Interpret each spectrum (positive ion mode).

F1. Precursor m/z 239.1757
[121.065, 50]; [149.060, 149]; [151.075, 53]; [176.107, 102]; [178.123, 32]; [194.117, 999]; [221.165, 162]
Ion C13H23N2O2+, likely [M+H]+ of C13H22N2O2; structure open. Eluted at 0.6 min.
Peak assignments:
121.065 C8H9O+
151.075 C9H11O2+ (C4H12N2 lost)
176.107 C11H14NO+ (C2H9NO lost)
194.117 C11H16NO2+ (C2H7N lost)
221.165 C13H21N2O+ (H2O lost)
Structure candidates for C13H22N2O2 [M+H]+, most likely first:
CN(C)Cc1cc(CO)cc(CN(C)C)c1O (in silico), p=8%
2,6-bis[(dimethylamino)methyl]-4-methoxyphenol, COc1cc(CN(C)C)c(O)c(CN(C)C)c1, p=6%
CN(C)Cc1cc(CO)c(O)c(CN(C)C)c1 (in silico), p=5%
something else, p=81%

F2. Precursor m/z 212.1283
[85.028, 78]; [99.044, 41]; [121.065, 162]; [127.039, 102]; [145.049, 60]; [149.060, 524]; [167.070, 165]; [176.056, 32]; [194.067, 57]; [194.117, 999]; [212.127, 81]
Ion C11H18NO3+, likely [M+H]+ of C11H17NO3; structure open. Eluted at 0.7 min.
Peak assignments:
85.028 C4H5O2+
99.044 C5H7O2+
121.065 C8H9O+ (C3H9NO2 lost)
127.039 C6H7O3+ (C5H11N lost)
149.060 C9H9O2+ (C2H9NO lost)
167.070 C9H11O3+ (C2H7N lost)
194.117 C11H16NO2+ (H2O lost)
212.127 C11H18NO3+ (precursor)
Structure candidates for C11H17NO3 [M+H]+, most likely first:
Dioxethedrin, CCNC(C)C(O)c1ccc(O)c(O)c1, p=27%
something else, p=73%

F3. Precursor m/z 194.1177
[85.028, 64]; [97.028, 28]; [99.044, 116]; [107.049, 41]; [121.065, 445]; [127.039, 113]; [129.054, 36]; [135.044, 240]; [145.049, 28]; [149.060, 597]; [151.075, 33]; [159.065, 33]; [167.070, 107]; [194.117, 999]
Composition C11H16NO2+; not identified further. Eluted at 0.9 min.
Peak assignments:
85.028 C4H5O2+
97.028 C5H5O2+ (C6H11N lost)
99.044 C5H7O2+ (C6H9N lost)
107.049 C7H7O+ (C4H9NO lost)
121.065 C8H9O+ (C3H7NO lost)
135.044 C8H7O2+ (C3H9N lost)
149.060 C9H9O2+ (C2H7N lost)
151.075 C9H11O2+ (C2H5N lost)
194.117 C11H16NO2+ (precursor)

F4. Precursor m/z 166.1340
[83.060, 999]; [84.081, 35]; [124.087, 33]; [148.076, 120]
Ion C9H16N3+, likely [M+H]+ of C9H15N3; structure open. Eluted at 1.0 min.
Peak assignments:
83.060 C4H7N2+ (C5H9N lost)

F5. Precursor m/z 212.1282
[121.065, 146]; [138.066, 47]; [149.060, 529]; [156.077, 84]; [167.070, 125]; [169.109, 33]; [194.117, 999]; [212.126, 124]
Ion C11H18NO3+, likely [M+H]+ of C11H17NO3; structure open. Eluted at 1.1 min.
Peak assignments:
121.065 C8H9O+ (C3H9NO2 lost)
149.060 C9H9O2+ (C2H9NO lost)
167.070 C9H11O3+ (C2H7N lost)
194.117 C11H16NO2+ (H2O lost)
212.126 C11H18NO3+ (precursor)
Structure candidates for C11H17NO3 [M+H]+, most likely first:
Dioxethedrin, CCNC(C)C(O)c1ccc(O)c(O)c1, p=27%
something else, p=73%

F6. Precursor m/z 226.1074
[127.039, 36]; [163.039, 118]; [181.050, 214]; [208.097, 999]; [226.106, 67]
Ion C11H16NO4+, likely [M+H]+ of C11H15NO4; structure open. Eluted at 1.1 min.
Peak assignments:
163.039 C9H7O3+ (C2H9NO lost)
181.050 C9H9O4+ (C2H7N lost)
208.097 C11H14NO3+ (H2O lost)
226.106 C11H16NO4+ (precursor)

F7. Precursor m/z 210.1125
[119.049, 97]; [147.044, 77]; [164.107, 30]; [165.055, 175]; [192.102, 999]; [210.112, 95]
Ion C11H16NO3+, likely [M+H]+ of C11H15NO3; structure open. Eluted at 1.2 min.
Peak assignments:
119.049 C8H7O+ (C3H9NO2 lost)
147.044 C9H7O2+ (C2H9NO lost)
165.055 C9H9O3+ (C2H7N lost)
192.102 C11H14NO2+ (H2O lost)
210.112 C11H16NO3+ (precursor)

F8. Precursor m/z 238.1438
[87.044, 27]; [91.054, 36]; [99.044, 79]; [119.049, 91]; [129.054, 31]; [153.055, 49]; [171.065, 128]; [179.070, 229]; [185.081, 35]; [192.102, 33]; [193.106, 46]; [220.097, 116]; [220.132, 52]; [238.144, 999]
Composition C13H20NO3+; not identified further. Eluted at 1.2 min.
Peak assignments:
87.044 C4H7O2+
91.054 C7H7+
99.044 C5H7O2+
119.049 C8H7O+
129.054 C6H9O3+
153.055 C8H9O3+ (C5H11N lost)
179.070 C10H11O3+ (C3H9N lost)
192.102 C11H14NO2+ (C2H6O lost)
220.132 C13H18NO2+ (H2O lost)
238.144 C13H20NO3+ (precursor)

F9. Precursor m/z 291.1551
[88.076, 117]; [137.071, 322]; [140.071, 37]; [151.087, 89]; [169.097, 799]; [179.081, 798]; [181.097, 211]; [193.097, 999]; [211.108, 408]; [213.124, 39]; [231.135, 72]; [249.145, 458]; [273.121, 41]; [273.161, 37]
Ion C12H23N2O6+, likely [M+H]+ of C12H22N2O6; structure open. Eluted at 1.2 min.
Peak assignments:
88.076 C4H10NO+
137.071 C7H9N2O+
151.087 C8H11N2O+
169.097 C8H13N2O2+
179.081 C9H11N2O2+
181.097 C9H13N2O2+
193.097 C10H13N2O2+ (C2H10O4 lost)
211.108 C10H15N2O3+ (C2H8O3 lost)
231.135 C10H19N2O4+ (C2H4O2 lost)
249.145 C10H21N2O5+ (C2H2O lost)

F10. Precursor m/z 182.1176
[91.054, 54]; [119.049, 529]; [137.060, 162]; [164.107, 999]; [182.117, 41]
Ion C10H16NO2+, likely [M+H]+ of C10H15NO2; structure open. Eluted at 1.3 min.
Peak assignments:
91.054 C7H7+ (C3H9NO2 lost)
119.049 C8H7O+ (C2H9NO lost)
137.060 C8H9O2+ (C2H7N lost)
164.107 C10H14NO+ (H2O lost)
182.117 C10H16NO2+ (precursor)
Structure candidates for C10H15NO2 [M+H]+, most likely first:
Etilefrine, CCNCC(O)c1cccc(O)c1, p=29%
something else, p=71%

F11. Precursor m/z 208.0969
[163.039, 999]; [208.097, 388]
Composition C11H14NO3+; not identified further. Eluted at 1.3 min.
Peak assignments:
163.039 C9H7O3+ (C2H7N lost)
208.097 C11H14NO3+ (precursor)

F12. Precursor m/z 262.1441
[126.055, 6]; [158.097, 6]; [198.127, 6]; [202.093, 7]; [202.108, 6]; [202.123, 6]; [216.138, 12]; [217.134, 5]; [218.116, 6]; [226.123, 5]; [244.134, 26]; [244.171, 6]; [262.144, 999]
Ion C15H20NO3+, likely [M+H]+ of C15H19NO3; structure open. Eluted at 1.6 min.
Peak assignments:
126.055 C6H8NO2+
158.097 C11H12N+
198.127 C14H16N+ (CH2O2 + H2O lost)
202.123 C13H16NO+ (C2H4O2 lost)
216.138 C14H18NO+ (CH2O2 lost)
226.123 C15H16NO+ (2 H2O lost)
244.134 C15H18NO2+ (H2O lost)
262.144 C15H20NO3+ (precursor)

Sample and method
Source given for the study: environmental samples
MS platform: Q Exactive
Preparation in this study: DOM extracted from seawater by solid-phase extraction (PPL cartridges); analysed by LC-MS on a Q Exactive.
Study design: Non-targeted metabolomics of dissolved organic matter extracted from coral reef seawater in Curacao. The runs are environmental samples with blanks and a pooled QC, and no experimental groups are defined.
Sample metadata: setting: coral reef; extract: solid-phase extraction (PPL); material: coral reef seawater dissolved organic matter; method: Q Exactive LC-MS
Project: DOM - Curacao Coral Reef
